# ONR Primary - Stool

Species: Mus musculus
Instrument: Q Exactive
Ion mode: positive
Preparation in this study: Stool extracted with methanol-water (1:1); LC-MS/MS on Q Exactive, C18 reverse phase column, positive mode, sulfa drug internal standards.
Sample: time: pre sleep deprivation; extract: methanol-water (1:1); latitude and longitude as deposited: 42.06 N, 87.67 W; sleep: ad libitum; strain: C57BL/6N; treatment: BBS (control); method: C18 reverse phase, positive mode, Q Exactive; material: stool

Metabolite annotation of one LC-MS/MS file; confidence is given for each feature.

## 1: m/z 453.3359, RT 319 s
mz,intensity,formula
453.3377,999,precursor
109.1012,946,C8H13+
95.0855,702,C7H11+
203.1795,557,C15H23+
121.1011,547,C9H13+
107.0855,424,C8H11+
173.1324,385,C13H17+
119.0856,382,C9H11+
159.1168,379,C12H15+
201.1638,364,C15H21+
133.1011,346,C10H13+
147.1169,328,C11H15+
145.1012,322,C11H13+
161.1325,319,C12H17+
81.0700,318,C6H9+
149.1326,315,C11H17+
135.1167,312,C10H15+
187.1479,308,C14H19+
Interpretation: The ion is C30H45O3+.

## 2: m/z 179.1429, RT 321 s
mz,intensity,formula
179.1430,999,precursor
161.1325,642,C12H17+ (H2O lost)
81.0701,589,C6H9+ (C6H10O lost)
56.9653,440,
95.0856,427,C7H11+ (C5H8O lost)
119.0856,306,C9H11+ (C3H8O lost)
97.9914,270,
133.1012,258,C10H13+ (C2H6O lost)
93.0699,237,C7H9+ (C5H10O lost)
105.0698,211,C8H9+ (C4H10O lost)
135.1169,199,C10H15+ (C2H4O lost)
67.0546,158,C5H7+ (C7H12O lost)
91.0543,158,C7H7+ (C5H12O lost)
116.0019,146,
155.9749,115,
121.1013,106,C9H13+ (C3H6O lost)
79.0544,106,C6H7+ (C6H12O lost)
107.0857,99,C8H11+ (C4H8O lost)
Interpretation: The ion is C12H19O+.

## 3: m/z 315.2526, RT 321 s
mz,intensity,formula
95.0855,999,C7H11+
81.0700,743,C6H9+
109.1012,567,C8H13+
279.2320,521,C18H31O2+ (2 H2O lost)
147.1164,342,C11H15+ (C7H20O4 lost)
121.1012,337,C9H13+ (C9H22O4 lost)
67.0546,323,C5H7+
107.0857,269,C8H11+
93.0698,235,C7H9+
123.1172,229,C9H15+ (C9H20O4 lost)
145.1011,214,C11H13+ (C7H22O4 lost)
97.1011,198,C7H13+
161.1331,184,C12H17+ (C6H18O4 lost)
105.0697,181,C8H9+
131.0854,111,C10H11+ (C8H24O4 lost)
135.1171,110,C10H15+ (C8H20O4 lost)
55.0547,106,C4H7+
261.2222,104,C18H29O+ (3 H2O lost)
Interpretation: Ion C18H35O4+, likely [M+H]+ of C18H34O4; structure open.

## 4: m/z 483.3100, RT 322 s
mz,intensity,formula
159.1169,999,C12H15+
185.1326,483,C14H17+
161.1325,380,C12H17+
95.0856,352,C7H11+
175.1481,337,C13H19+
173.1325,335,C13H17+
187.1480,331,C14H19+
119.0855,326,C9H11+
145.1011,303,C11H13+
483.3072,299,precursor
233.1536,275,
203.1432,263,
157.1012,245,C12H13+
199.1481,244,C15H19+
231.1379,223,C15H19O2+
121.1011,222,C9H13+
147.1168,221,C11H15+
107.0855,220,
Interpretation: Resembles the [M+H-H2O]+ spectrum of Arjungenin (CC1(C)CCC2(C(=O)O)CCC3(C)C(=CCC4C5(C)CC(O)C(O)C(C)(CO)C5CCC43C)C2C1O, m/z 487.3418); the precursor differs by -H4. That gives C30H43O5+. The scaffold is a hypothesis.

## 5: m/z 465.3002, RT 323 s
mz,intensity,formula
465.2999,999,precursor
159.1169,636,C12H15+
185.1325,477,C14H17+
95.0856,476,C7H11+
173.1327,457,C13H17+
447.2888,411,C30H39O3+ (H2O lost)
119.0854,402,C9H11+
145.1010,388,C11H13+
419.2946,382,C29H39O2+ (CH2O2 lost)
171.1167,359,C13H15+
199.1477,318,C15H19+
107.0855,304,C8H11+
157.1014,293,C12H13+
121.1011,286,C9H13+
187.1477,276,C14H19+
215.1433,272,C15H19O+
81.0701,267,C6H9+
133.1010,264,C10H13+
Interpretation: The ion is C30H41O4+.

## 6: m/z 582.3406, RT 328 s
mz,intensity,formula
146.0600,999,C9H8NO+
192.0654,757,C10H10NO3+
174.0550,485,C10H8NO2+
Interpretation: The ion is C34H48NO7+. Class: Steroids and steroid derivatives.

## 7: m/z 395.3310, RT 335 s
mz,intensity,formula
395.3332,999,precursor
161.0963,902,C11H13O+
95.0857,762,C7H11+
189.1276,509,C13H17O+
109.1013,443,C8H13+
81.0700,422,C6H9+
121.1012,409,C9H13+
177.1641,391,C13H21+
163.1484,373,C12H19+
149.1324,365,C11H17+
107.0855,362,C8H11+
189.1634,323,C14H21+
205.1586,304,C14H21O+ (C14H22 lost)
159.1168,298,C12H15+
147.0804,280,C10H11O+
161.1324,272,C12H17+
187.1480,264,C14H19+
203.1802,263,C15H23+ (C13H20O lost)
Interpretation: Ion formula probably C28H43O+.

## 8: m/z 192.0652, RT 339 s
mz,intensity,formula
146.0600,999,C9H8NO+ (CH2O2 lost)
107.0854,193,
121.1014,179,
95.0854,134,
135.1171,132,
93.0703,111,C7H9+ (C3HNO3 lost)
109.1016,88,
81.0705,87,
135.0809,78,
133.1015,75,
131.0860,74,
145.1020,73,
149.1333,43,
147.1175,43,
91.0546,42,C7H7+ (C3H3NO3 lost)
173.0966,41,
Interpretation: The ion is C10H10NO3+.

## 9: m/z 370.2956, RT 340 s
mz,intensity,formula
85.0285,999,C4H5O2+
370.2948,391,precursor
60.0813,103,C3H10N+
109.1013,76,C8H13+
81.0702,75,C6H9+
Interpretation: Fragments are those of a acylcarnitine. Mass fits CAR 14:1, C21H39NO4, as [M+H]+. The chain is known only by its carbons and double bonds.

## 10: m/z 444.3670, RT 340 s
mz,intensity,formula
85.0285,999,C4H5O2+
444.3707,508,precursor
253.1949,186,
271.2065,173,
159.1171,144,C12H15+
95.0857,143,C7H11+
60.0812,135,C3H10N+
149.0963,128,C10H13O+
81.0702,115,C6H9+
133.1012,111,C10H13+
109.1013,96,C8H13+
69.0704,66,C5H9+
121.1012,65,C9H13+
107.0860,57,C8H11+
93.0701,54,C7H9+
123.1167,52,C9H15+
135.1166,51,C10H15+
118.0865,48,C5H12NO2+
Interpretation: acylcarnitine; CAR 18:0;O; C25H49NO5; [M+H]+.

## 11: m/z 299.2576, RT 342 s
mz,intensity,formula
299.2590,999,precursor
57.0704,552,C4H9+
95.0855,449,C7H11+
81.0702,404,C6H9+
71.0858,312,C5H11+
83.0856,252,C6H11+
69.0703,213,C5H9+
109.1012,200,C8H13+ (C10H22O3 lost)
85.1013,193,C6H13+
67.0545,192,C5H7+
57.0340,178,C3H5O+
97.1013,159,C7H13+
55.0547,118,C4H7+
111.1168,59,C8H15+ (C10H20O3 lost)
60.0448,59,
243.2334,56,
123.1168,55,C9H15+ (C9H20O3 lost)
280.2627,48,
Interpretation: The ion is C18H35O3+. Class: Glycerolipids.

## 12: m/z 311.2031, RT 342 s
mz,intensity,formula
311.2033,999,precursor
81.0701,452,C6H9+
67.0546,365,C5H7+
69.0703,281,C5H9+
95.0855,279,C7H11+
55.0547,260,C4H7+
125.0420,257,
135.1165,254,C10H15+ (C8H13FO3 lost)
83.0858,250,C6H11+
293.1916,247,C18H26FO2+ (H2O lost)
79.0544,243,
107.0854,238,C8H11+
109.1012,237,C8H13+
111.0805,233,C7H11O+
169.1038,194,
93.0702,193,
163.1110,183,C11H15O+ (C7H13FO2 lost)
97.1011,135,C7H13+
Interpretation: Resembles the [M+H-H2O]+ spectrum of FA 18:3;O2 (m/z 293.2111); the precursor differs by +F -H. That gives C18H28FO3+. The scaffold is a hypothesis.

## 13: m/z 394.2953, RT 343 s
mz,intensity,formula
394.2953,999,precursor
96.0444,923,C5H6NO+
85.0286,307,C4H5O2+
95.0855,130,C7H11+
121.1009,121,C9H13+
81.0701,115,C6H9+
69.0702,102,C5H9+
67.0545,99,C5H7+
109.1013,94,C8H13+
71.0858,83,C5H11+
145.1012,69,C11H13+
157.1011,47,C12H13+
107.0852,46,C8H11+
93.0700,45,C7H9+
83.0857,44,C6H11+
187.1483,38,C14H19+
175.1480,37,C13H19+
Interpretation: Ion formula probably C23H40NO4+.

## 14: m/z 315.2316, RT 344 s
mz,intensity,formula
315.2324,999,precursor
95.0854,884,C7H11+
81.0700,722,C6H9+
279.2323,696,
109.1012,558,C8H13+
67.0545,474,C5H7+
119.0856,357,C9H11+ (C12H20O2 lost)
121.1008,341,C9H13+ (C12H18O2 lost)
93.0701,325,C7H9+
261.2215,310,C18H29O+ (C3H2O lost)
147.1170,309,C11H15+ (C10H16O2 lost)
159.1170,290,C12H15+ (C9H16O2 lost)
107.0856,282,C8H11+
105.0699,268,C8H9+
133.1014,261,C10H13+ (C11H18O2 lost)
161.1328,257,C12H17+ (C9H14O2 lost)
135.1170,257,C10H15+ (C11H16O2 lost)
123.1170,247,C9H15+ (C12H16O2 lost)
Interpretation: The ion is C21H31O2+.

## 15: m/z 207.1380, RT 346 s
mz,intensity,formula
147.1169,999,C11H15+ (C2H4O2 lost)
119.0855,307,C9H11+ (C4H8O2 lost)
105.0699,236,C8H9+ (C5H10O2 lost)
189.1273,176,C13H17O+ (H2O lost)
93.0699,175,C7H9+ (C6H10O2 lost)
207.1380,169,precursor
161.1326,134,C12H17+ (CH2O2 lost)
107.0855,118,C8H11+ (C5H8O2 lost)
133.1011,108,C10H13+ (C3H6O2 lost)
145.1012,80,C11H13+ (C2H6O2 lost)
147.0807,75,C10H11O+ (C3H8O lost)
99.0442,70,C5H7O2+ (C8H12 lost)
171.1171,69,C13H15+ (2 H2O lost)
55.0548,64,C4H7+ (C9H12O2 lost)
81.0700,55,C6H9+ (C7H10O2 lost)
84.9599,55,
91.0542,54,C7H7+ (C6H12O2 lost)
143.0859,48,C11H11+ (C2H8O2 lost)
Interpretation: The ion is C13H19O2+.

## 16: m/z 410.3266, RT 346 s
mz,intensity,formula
357.2784,999,C24H37O2+ (2 H2O + NH3 lost)
238.2529,778,C16H32N+ (C8H12O4 lost)
81.0700,575,C6H9+
95.0855,503,C7H11+
356.2668,462,
256.2629,439,C16H34NO+ (C8H10O3 lost)
109.1012,395,C8H13+
121.1010,380,C9H13+
161.1326,338,C12H17+
147.1171,323,C11H15+
107.0856,320,C8H11+
119.0855,307,C9H11+
135.1168,275,C10H15+
243.2113,258,
133.1006,250,C10H13+
159.1173,238,C12H15+
187.1482,231,C14H19+
83.0858,230,C6H11+
Interpretation: The ion is C24H44NO4+. Class: Steroids and steroid derivatives.

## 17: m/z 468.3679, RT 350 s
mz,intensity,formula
397.3098,999,C27H41O2+ (H9NO3 lost)
415.3212,518,C27H43O3+ (2 H2O + NH3 lost)
111.0807,276,
123.0804,228,
398.3132,190,
145.1016,162,C11H13+
81.0700,146,C6H9+
95.0856,137,C7H11+
147.1171,132,C11H15+
161.1326,129,C12H17+
159.1171,119,C12H15+
97.1014,117,C7H13+
133.1011,85,C10H13+
107.0854,79,C8H11+
119.0856,79,C9H11+
121.1011,69,C9H13+
105.0699,66,C8H9+
93.0700,64,C7H9+
Interpretation: Tentative: trihydroxycholestanoic acid (C27H46O5, [M+NH4]+), CC(CCCC(C)C1CCC2C3C(O)CC4CC(O)CCC4(C)C3CC(O)C12C)C(=O)O, or a close isomer.

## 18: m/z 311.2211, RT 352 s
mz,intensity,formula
293.2119,999,C18H29O3+ (H2O lost)
81.0702,405,C6H9+
95.0855,365,C7H11+
109.1013,271,C8H13+
71.0859,247,C5H11+
93.0699,151,C7H9+
67.0547,150,C5H7+
107.0855,146,C8H11+
111.0805,145,C7H11O+
266.0340,139,
125.0963,136,
151.1120,130,C10H15O+ (C8H16O3 lost)
69.0703,128,C5H9+
97.1012,110,C7H13+
83.0858,106,C6H11+
119.0850,101,C9H11+ (C9H20O4 lost)
248.0244,94,
113.0965,92,C7H13O+ (C11H18O3 lost)
Interpretation: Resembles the [M+H-H2O]+ spectrum of FA 18:1;O2 (m/z 297.2424); the precursor differs by +O -H2. That gives C18H31O4+. The formula is firmer than the structure.

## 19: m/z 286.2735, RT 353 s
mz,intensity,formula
286.2737,999,precursor
256.2637,561,C16H34NO+ (CH2O lost)
268.2637,325,C17H34NO+ (H2O lost)
60.0449,140,C2H6NO+
95.0855,130,C7H11+ (C10H25NO2 lost)
240.2688,129,C16H34N+ (CH2O2 lost)
81.0698,116,C6H9+
86.0603,106,C4H8NO+
83.0855,68,C6H11+
57.0704,64,C4H9+
69.0701,60,C5H9+
109.1016,49,C8H13+ (C9H23NO2 lost)
62.0605,43,C2H8NO+
67.0546,39,C5H7+
71.0858,38,C5H11+
268.2301,36,
56.0499,34,C3H6N+
92.1022,33,
Interpretation: Ion C17H36NO2+, likely [M+H]+ of C17H35NO2; structure open.
Ranked candidates for C17H35NO2 [M+H]+: 3-dehydro-15-methylhexadecasphinganine, CC(C)CCCCCCCCCCCC(=O)C(N)CO (0.14) | 2-amino-1-hydroxyheptadecan-3-one, CCCCCCCCCCCCCCC(=O)C(N)CO (0.04) | not listed (0.82)

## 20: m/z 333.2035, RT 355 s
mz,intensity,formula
333.2039,999,precursor
95.0856,29,C7H11+
119.0854,26,C9H11+
105.0700,25,C8H9+
69.0702,20,C5H9+
81.0700,20,C6H9+
288.2688,19,
83.0859,19,C6H11+
208.0970,19,
93.0699,18,C7H9+
109.1014,18,C8H13+
328.0326,17,
121.1009,16,C9H13+
145.1017,16,C11H13+ (C7H17NaO4 lost)
212.0688,15,
99.8947,15,
Interpretation: The ion is C18H30NaO4+. This ion alone may not settle the call.
